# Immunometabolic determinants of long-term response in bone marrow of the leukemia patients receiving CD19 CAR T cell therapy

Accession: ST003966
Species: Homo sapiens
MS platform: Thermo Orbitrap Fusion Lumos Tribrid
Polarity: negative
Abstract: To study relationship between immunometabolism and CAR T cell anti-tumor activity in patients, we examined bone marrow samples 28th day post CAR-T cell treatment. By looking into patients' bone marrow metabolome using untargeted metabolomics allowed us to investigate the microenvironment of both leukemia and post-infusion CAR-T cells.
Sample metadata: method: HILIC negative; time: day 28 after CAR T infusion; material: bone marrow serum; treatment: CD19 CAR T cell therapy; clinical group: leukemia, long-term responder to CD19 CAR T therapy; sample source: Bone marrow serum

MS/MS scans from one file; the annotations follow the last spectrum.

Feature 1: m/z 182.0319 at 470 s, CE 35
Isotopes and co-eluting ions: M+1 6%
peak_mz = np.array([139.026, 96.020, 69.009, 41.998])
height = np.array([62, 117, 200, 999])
assignment = ["C4H3N4O2-", "C3H2N3O-", "C2HN2O-", "CNO-"]
Feature 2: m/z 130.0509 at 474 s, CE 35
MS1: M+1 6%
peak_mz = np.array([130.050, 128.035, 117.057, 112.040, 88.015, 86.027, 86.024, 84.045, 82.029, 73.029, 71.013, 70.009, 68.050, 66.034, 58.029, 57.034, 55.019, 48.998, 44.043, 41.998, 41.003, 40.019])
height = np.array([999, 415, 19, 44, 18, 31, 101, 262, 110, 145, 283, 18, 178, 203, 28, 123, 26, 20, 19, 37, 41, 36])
assignment = ["precursor", "", "", "C5H6NO2-", "", "", "C3H4NO2-", "C4H6NO-", "C4H4NO-", "C3H5O2-", "C3H3O2-", "", "C4H6N-", "C4H4N-", "", "C3H5O-", "C3H3O-", "", "", "", "", ""]
Feature 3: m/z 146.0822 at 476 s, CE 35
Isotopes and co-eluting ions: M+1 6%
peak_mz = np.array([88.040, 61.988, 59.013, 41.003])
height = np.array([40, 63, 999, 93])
assignment = ["C3H6NO2-", "", "C2H3O2-", "C2HO-"]
Feature 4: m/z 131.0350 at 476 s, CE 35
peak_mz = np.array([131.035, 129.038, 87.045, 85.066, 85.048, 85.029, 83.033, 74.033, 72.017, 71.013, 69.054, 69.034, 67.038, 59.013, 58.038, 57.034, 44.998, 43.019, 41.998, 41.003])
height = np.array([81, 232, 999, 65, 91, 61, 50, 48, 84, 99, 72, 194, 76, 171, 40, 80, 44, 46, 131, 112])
assignment = ["precursor", "", "C4H7O2-", "", "", "C4H5O2-", "", "", "", "C3H3O2-", "", "C4H5O-", "", "C2H3O2-", "", "C3H5O-", "CHO2-", "C2H3O-", "", "C2HO-"]
Feature 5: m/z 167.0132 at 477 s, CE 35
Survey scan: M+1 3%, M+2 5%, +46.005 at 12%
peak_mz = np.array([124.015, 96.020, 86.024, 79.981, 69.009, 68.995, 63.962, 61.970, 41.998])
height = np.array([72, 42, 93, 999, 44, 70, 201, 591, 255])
assignment = ["", "", "C3H4NO2-", "", "C2HN2O-", "", "", "", "CNO-"]

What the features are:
1 (182.0319): Ion C5H4N5O3-, likely [M-H]- of C5H5N5O3; structure open.
Structure candidates for C5H5N5O3 [M-H]-, most likely first: Spiroiminodihydantoin, NC1=NC2(NC(=O)NC2=O)C(=O)N1 (23%) | 5-amino-3,7-dihydropurine-2,6,8-trione, NC12NC(=O)N=C1NC(=O)NC2=O (12%) | 2-amino-4-hydroxy-1,9-dihydropurine-6,8-dione, NC1=NC2(O)NC(=O)N=C2C(=O)N1 (5%) | other (60%)
2 (130.0509): Level 2: 4-hydroxyproline | C5H9NO3 | [M-H]- | O=C(O)C1CC(O)CN1. (Organic acids and derivatives > Carboxylic acids and derivatives)
3 (146.0822): Ion C6H12NO3-, likely [M-H]- of C6H13NO3; structure open.
Structure candidates for C6H13NO3 [M-H]-, most likely first: oxibetaine, C[N+](C)(CCO)CC(=O)[O-] (15%) | 3-(3-hydroxypropylamino)propanoic acid, O=C(O)CCNCCCO (4%) | other (81%)
4 (131.0350): The ion is C5H7O4-.
5 (167.0132): Ion C3H7N2O4S-, likely [M-H]- of C3H8N2O4S; structure open.
Structure candidates for C3H8N2O4S [M-H]-, most likely first: 3-Sulfamoylalanine, NC(CS(N)(=O)=O)C(=O)O (18%) | other (82%)
